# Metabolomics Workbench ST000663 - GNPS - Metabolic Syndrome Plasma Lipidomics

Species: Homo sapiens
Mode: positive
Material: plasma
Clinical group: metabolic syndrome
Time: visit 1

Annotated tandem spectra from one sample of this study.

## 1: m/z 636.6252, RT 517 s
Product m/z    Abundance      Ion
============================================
618.613        1.000          C41H80NO2+
278.283        0.525          C19H36N+
636.623        0.264          C41H82NO3+ (precursor)
600.600        0.101
296.295        0.082          C19H38NO+
266.283        0.061          C18H36N+
264.266        0.049          C18H34N+
618.491        0.029
588.609        0.027
Annotation: Ion C41H82NO3+, likely [M+H]+ of C41H81NO3; structure open. Likely class: Sphingolipids. Confidence 0.99.

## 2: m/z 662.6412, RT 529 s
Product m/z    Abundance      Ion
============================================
644.628        1.000          C43H82NO2+
262.252        0.342          C18H32N+
662.641        0.260          C43H84NO3+ (precursor)
626.615        0.122
278.280        0.073
264.266        0.057
626.647        0.054
290.283        0.042          C20H36N+
382.398        0.032
280.266        0.031
280.254        0.029
250.249        0.027
276.270        0.025
Annotation: Ion C43H84NO3+, likely [M+H]+ of C43H83NO3; structure open. Confidence 0.97.

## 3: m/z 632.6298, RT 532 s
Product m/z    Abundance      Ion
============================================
632.632        1.000          C42H82NO2+ (precursor)
264.269        0.242          C18H34N+
278.284        0.223          C19H36N+
614.615        0.086
602.617        0.050
252.268        0.048          C17H34N+
266.284        0.042          C18H36N+
296.298        0.025
369.350        0.016
368.379        0.016
282.269        0.012
282.284        0.011
Annotation: The ion is C42H82NO2+. Likely class: Sphingolipids. Confidence 1.00.

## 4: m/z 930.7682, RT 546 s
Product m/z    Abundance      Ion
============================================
930.771        1.000          C57H104NO8+ (precursor)
631.488        0.330          C39H67O6+
603.530        0.225          C39H71O4+
629.473        0.214          C39H65O6+
913.736        0.116
633.502        0.111
577.514        0.103          C37H69O4+
895.728        0.093
293.209        0.062          C18H29O3+
879.735        0.043          C56H97NO6+•
657.505        0.026          C41H69O6+
613.479        0.024          C39H65O5+
575.500        0.024          C37H67O4+
639.495        0.024
877.721        0.023          C57H97O6+
605.542        0.022
601.515        0.018          C39H69O4+
88.113         0.017
912.758        0.014          C57H102NO7+
615.496        0.011
579.522        0.011
621.480        0.009
611.463        0.009
597.487        0.008
578.520        0.008
605.477        0.008
339.287        0.008
630.480        0.007
Annotation: Tentative composition C57H104NO8+.

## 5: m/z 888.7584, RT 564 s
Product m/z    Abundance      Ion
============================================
871.731        1.000          C55H99O7+
615.495        0.951          C39H67O5+
888.756        0.932          C55H102NO7+ (precursor)
589.479        0.533          C37H65O5+
591.494        0.406          C37H67O5+
577.515        0.330          C37H69O4+
575.501        0.278          C37H67O4+
601.514        0.125          C39H69O4+
277.215        0.098          C18H29O2+
617.508        0.078
603.531        0.044          C39H71O4+
853.721        0.031
279.231        0.030
179.143        0.028
569.456        0.022
Annotation: Ion C55H102NO7+, likely [M+NH4]+ of C55H98O7; structure open. Likely class: Glycerolipids. Confidence 1.00.

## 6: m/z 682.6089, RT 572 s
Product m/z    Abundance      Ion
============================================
367.334        1.000          C27H43+
369.349        0.349          C27H45+
370.347        0.331          C26H44N+
665.569        0.232
371.359        0.229
682.609        0.167          C45H80NO3+ (precursor)
647.574        0.161          C45H75O2+
665.446        0.128
278.220        0.115
609.395        0.109
297.238        0.108
665.596        0.099
295.227        0.094          C18H31O3+
296.221        0.087          C17H30NO3+
385.352        0.074
135.120        0.051
277.214        0.051          C18H29O2+
665.472        0.048
385.332        0.047
647.603        0.047
279.226        0.046
145.097        0.042
161.130        0.042
673.962        0.038
383.346        0.033
301.288        0.032
287.280        0.025
175.145        0.024
383.302        0.022
Annotation: The ion is C45H80NO3+. Likely class: Steroids and steroid derivatives. Confidence 0.93.

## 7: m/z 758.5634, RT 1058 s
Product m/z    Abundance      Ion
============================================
758.562        1.000          C42H81NO8P+ (precursor)
184.073        0.206          C5H15NO4P+
503.101        0.026
281.050        0.024
341.017        0.013
355.068        0.013
429.085        0.011
415.038        0.006
Annotation: phosphatidylcholine; PC 34:2; C42H80NO8P; [M+H]+.
